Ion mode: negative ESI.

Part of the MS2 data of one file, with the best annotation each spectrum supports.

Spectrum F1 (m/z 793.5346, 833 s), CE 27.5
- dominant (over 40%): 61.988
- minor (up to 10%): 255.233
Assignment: No annotation.

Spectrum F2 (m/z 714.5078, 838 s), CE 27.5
- dominant (over 40%): 279.233 [C18H31O2-] / 255.233
- intermediate (10 to 40%): 61.988
- minor (up to 10%): 78.959 [O3P-] / 140.012 / 196.038 / 280.236
Assignment: Head-group and chain ions give phosphatidylethanolamine: PE 16:0_18:2, C39H74NO8P, [M-H]-.

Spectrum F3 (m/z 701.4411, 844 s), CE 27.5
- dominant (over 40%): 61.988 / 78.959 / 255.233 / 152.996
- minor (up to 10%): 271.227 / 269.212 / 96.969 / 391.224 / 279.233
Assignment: Unassigned.

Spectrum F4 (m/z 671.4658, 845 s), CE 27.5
- dominant (over 40%): 255.233 / 152.996
- intermediate (10 to 40%): 61.988 / 78.959 [O3P-] / 279.233 [C18H31O2-] / 391.226 [C19H36O6P-]
- minor (up to 10%): 409.236 [C19H38O7P-] / 96.970 [H2O4P-] / 415.225
Assignment: Head-group and chain ions give phosphatidic acid: PA 16:0_18:2, C37H69O8P, [M-H]-.

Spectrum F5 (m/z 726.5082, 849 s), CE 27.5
- dominant (over 40%): 61.988 / 279.233 [C18H31O2-] / 255.233
- intermediate (10 to 40%): 78.959 [O3P-] / 125.097 [C8H13O-]
- minor (up to 10%): 152.996 / 185.119 [C10H17O3-] / 171.103 [C9H15O3-] / 122.985 [C2H4O4P-] / 201.113 [C10H17O4-] / 68.891 / 187.097 [C9H15O4-]
Assignment: Precursor ion composition C40H73NO8P-; no structure assigned.

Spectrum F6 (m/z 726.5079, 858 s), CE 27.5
- dominant (over 40%): 61.988 / 279.233 [C18H31O2-] / 255.233
- intermediate (10 to 40%): 78.959 [O3P-]
- minor (up to 10%): 152.996 / 125.097 [C8H13O-]
Assignment: Precursor ion composition C40H73NO8P-; no structure assigned.

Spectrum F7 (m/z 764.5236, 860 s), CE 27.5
- dominant (over 40%): 255.233 / 329.248 [C22H33O2-] / 61.988
- intermediate (10 to 40%): 283.265 [C18H35O2-] / 285.259 [C21H33-] / 78.959 [O3P-] / 301.217 [C20H29O2-] / 140.012 [C2H7NO4P-] / 68.894 / 257.227 [C19H29-]
- minor (up to 10%): 231.211 [C17H27-] / 452.277 [C21H43NO7P-] / 196.037 [C5H11NO5P-] / 281.248 [C18H33O2-] / 59.014 [C2H3O2-] / 303.233 [C20H31O2-] / 495.934 / 480.303 / 343.076 / 542.608 / 737.100 / 550.037 / 175.966 / 152.996 / 255.206 / 75.009 / 72.993 / 255.253
Assignment: Lipid: PE 16:0_22:5 (C43H76NO8P, [M-H]-).

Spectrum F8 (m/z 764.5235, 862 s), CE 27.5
- dominant (over 40%): 255.233 / 329.248 [C22H33O2-]
- intermediate (10 to 40%): 61.988 / 283.264 [C18H35O2-] / 285.259 [C21H33-] / 301.218 [C20H29O2-] / 78.959 [O3P-] / 140.012 [C2H7NO4P-]
- minor (up to 10%): 196.038 [C5H11NO5P-] / 231.212 [C17H27-] / 257.228 [C19H29-] / 452.280 / 303.234 [C20H31O2-] / 580.638 / 59.014 [C2H3O2-] / 281.249 [C18H33O2-] / 754.076 / 311.014 / 104.969 / 113.870 / 165.210 / 333.913 / 360.917 / 555.324 / 641.204 / 152.995 / 167.860 / 255.205
Assignment: Head-group and chain ions give phosphatidylethanolamine: PE 16:0_22:5, C43H76NO8P, [M-H]-.

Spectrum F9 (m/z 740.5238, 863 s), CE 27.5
- dominant (over 40%): 279.233 [C18H31O2-] / 305.248 [C20H33O2-] / 61.988 / 255.233
- intermediate (10 to 40%): 281.248 [C18H33O2-] / 78.959 [O3P-]
- minor (up to 10%): 122.986 [C2H4O4P-] / 152.996 / 256.236 / 140.012 [C2H7NO4P-] / 196.038 [C5H11NO5P-]
Assignment: phosphatidylethanolamine; PE 36:3; C41H76NO8P; [M-H]-.

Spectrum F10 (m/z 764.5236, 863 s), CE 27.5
- dominant (over 40%): 255.233 / 329.248 [C22H33O2-] / 61.988
- intermediate (10 to 40%): 283.264 [C18H35O2-] / 285.258 [C21H33-] / 301.218 [C20H29O2-] / 78.959 [O3P-] / 196.038 [C5H11NO5P-]
- minor (up to 10%): 140.012 [C2H7NO4P-] / 257.227 [C19H29-] / 452.276 / 231.212 [C17H27-] / 449.713 / 152.996 / 303.233 [C20H31O2-] / 59.014 [C2H3O2-] / 235.923 / 425.381 / 281.248 [C18H33O2-] / 148.005 / 174.895 / 130.047 / 60.945 / 255.254
Assignment: Level 3: PE 38:5 | C43H76NO8P | [M-H]-.

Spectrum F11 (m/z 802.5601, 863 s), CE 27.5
- dominant (over 40%): 279.233 [C18H31O2-] / 61.988 / 255.233
- intermediate (10 to 40%): 78.959 [O3P-]
Assignment: The ion is C43H81NO10P-. Class: Glycerophospholipids. Estimated probability 1.00.

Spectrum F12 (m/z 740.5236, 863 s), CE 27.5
- dominant (over 40%): 305.248 [C20H33O2-] / 255.233
- intermediate (10 to 40%): 61.988 / 279.233 [C18H31O2-] / 281.248 [C18H33O2-]
- minor (up to 10%): 78.959 [O3P-] / 140.011 [C2H7NO4P-] / 277.217 [C18H29O2-] / 196.037 [C5H11NO5P-] / 452.277 / 283.265 / 152.996 / 305.284 / 305.212 / 256.236
Assignment: PE 16:0_20:3, C41H76NO8P, [M-H]-; phosphatidylethanolamine by its class-specific fragments.

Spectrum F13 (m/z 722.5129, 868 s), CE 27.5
- dominant (over 40%): 303.233 [C20H31O2-]
- intermediate (10 to 40%): 61.988 / 259.243 [C19H31-] / 78.959 [O3P-] / 436.283 [C21H43NO6P-]
- minor (up to 10%): 255.233 / 196.037 [C5H11NO5P-] / 72.993 [C2HO3-] / 140.012 [C2H7NO4P-] / 59.014 / 152.996 / 418.271 / 239.238 / 205.196 / 256.234 / 671.615 / 183.843
Assignment: The ion is C41H73NO7P-. Class: Glycerophospholipids. Estimated probability 1.00.

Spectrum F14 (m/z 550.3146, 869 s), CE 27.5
- dominant (over 40%): 115.040 [C5H7O3-] / 78.959 [O3P-] / 255.233
- intermediate (10 to 40%): 152.996 / 59.014 [C2H3O2-] / 101.024 [C4H5O3-] / 61.988 / 239.238 [C16H31O-] / 171.103 [C9H15O3-] / 112.041 [C5H6NO2-] / 87.009 [C3H3O3-] / 256.237
- minor (up to 10%): 375.231 [C19H36O5P-]
Assignment: The ion is C26H49NO9P-. Class: Glycerophospholipids. Estimated probability 1.00.

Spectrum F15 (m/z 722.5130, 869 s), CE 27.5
- dominant (over 40%): 303.233 [C20H31O2-]
- intermediate (10 to 40%): 61.988 / 259.243 [C19H31-] / 78.959 [O3P-] / 436.283 [C21H43NO6P-]
- minor (up to 10%): 72.993 [C2HO3-] / 255.233 / 140.012 [C2H7NO4P-] / 205.196 [C15H25-] / 418.272 [C21H41NO5P-] / 152.996 / 59.014 [C2H3O2-] / 196.038 / 673.193 / 304.906 / 543.710 / 239.238 / 303.201 / 281.248 / 297.336 / 144.827 / 79.903
Assignment: The ion is C41H73NO7P-. Class: Glycerophospholipids. Estimated probability 1.00.

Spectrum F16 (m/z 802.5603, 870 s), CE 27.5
- dominant (over 40%): 61.988 / 279.233 [C18H31O2-] / 255.233
- minor (up to 10%): 78.959 [O3P-]
Assignment: The ion is C43H81NO10P-. Class: Glycerophospholipids. Estimated probability 1.00.

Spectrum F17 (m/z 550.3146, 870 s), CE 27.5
- dominant (over 40%): 115.040 [C5H7O3-] / 78.959 [O3P-] / 152.996
- intermediate (10 to 40%): 255.233 / 61.988 / 101.024 [C4H5O3-] / 171.103 [C9H15O3-] / 112.041 [C5H6NO2-] / 239.237 [C16H31O-] / 59.014 [C2H3O2-]
Assignment: The ion is C26H49NO9P-. Class: Glycerophospholipids. Estimated probability 1.00.

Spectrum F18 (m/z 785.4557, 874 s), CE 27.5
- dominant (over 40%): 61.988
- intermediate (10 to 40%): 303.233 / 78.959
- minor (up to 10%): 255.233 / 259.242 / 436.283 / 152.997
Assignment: No confident match or formula.

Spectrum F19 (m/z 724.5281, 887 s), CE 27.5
- dominant (over 40%): 303.233 [C20H31O2-] / 61.988
- intermediate (10 to 40%): 279.233 [C18H31O2-] / 283.264 [C18H35O2-] / 259.243 [C19H31-] / 78.959 [O3P-] / 438.298 [C21H45NO6P-] / 146.966 / 255.233 / 281.248 [C18H33O2-]
- minor (up to 10%): 152.996 / 59.014 [C2H3O2-] / 420.289 [C21H43NO5P-] / 69.034 [C4H5O-]
Assignment: The ion is C41H75NO7P-. Class: Glycerophospholipids. Estimated probability 1.00.

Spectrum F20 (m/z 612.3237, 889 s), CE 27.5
- dominant (over 40%): 143.071 [C7H11O3-] / 61.988 / 255.233
- intermediate (10 to 40%): 97.066 [C6H9O-] / 78.959 / 159.066 [C7H11O4-]
- minor (up to 10%): 125.061 [C7H9O2-]
Assignment: The ion is best explained as C27H50NO14-.

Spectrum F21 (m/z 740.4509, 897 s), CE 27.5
- dominant (over 40%): 283.264 [C18H35O2-]
- intermediate (10 to 40%): 305.248 [C20H33O2-] / 61.988 / 255.233 / 78.959 [O3P-] / 277.218 [C18H29O2-] / 152.996
Assignment: The ion is best explained as C39H67NO10P-.

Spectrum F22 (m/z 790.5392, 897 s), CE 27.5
- dominant (over 40%): 283.264 [C18H35O2-] / 61.988 / 327.233 [C22H31O2-]
- intermediate (10 to 40%): 283.241 / 78.959 [O3P-] / 140.012 [C2H7NO4P-]
- minor (up to 10%): 196.039 [C5H11NO5P-] / 229.196 [C17H25-] / 480.307 / 59.014 [C2H3O2-] / 284.268 / 191.181
Assignment: phosphatidylethanolamine; PE 18:0_22:6; C45H78NO8P; [M-H]-.
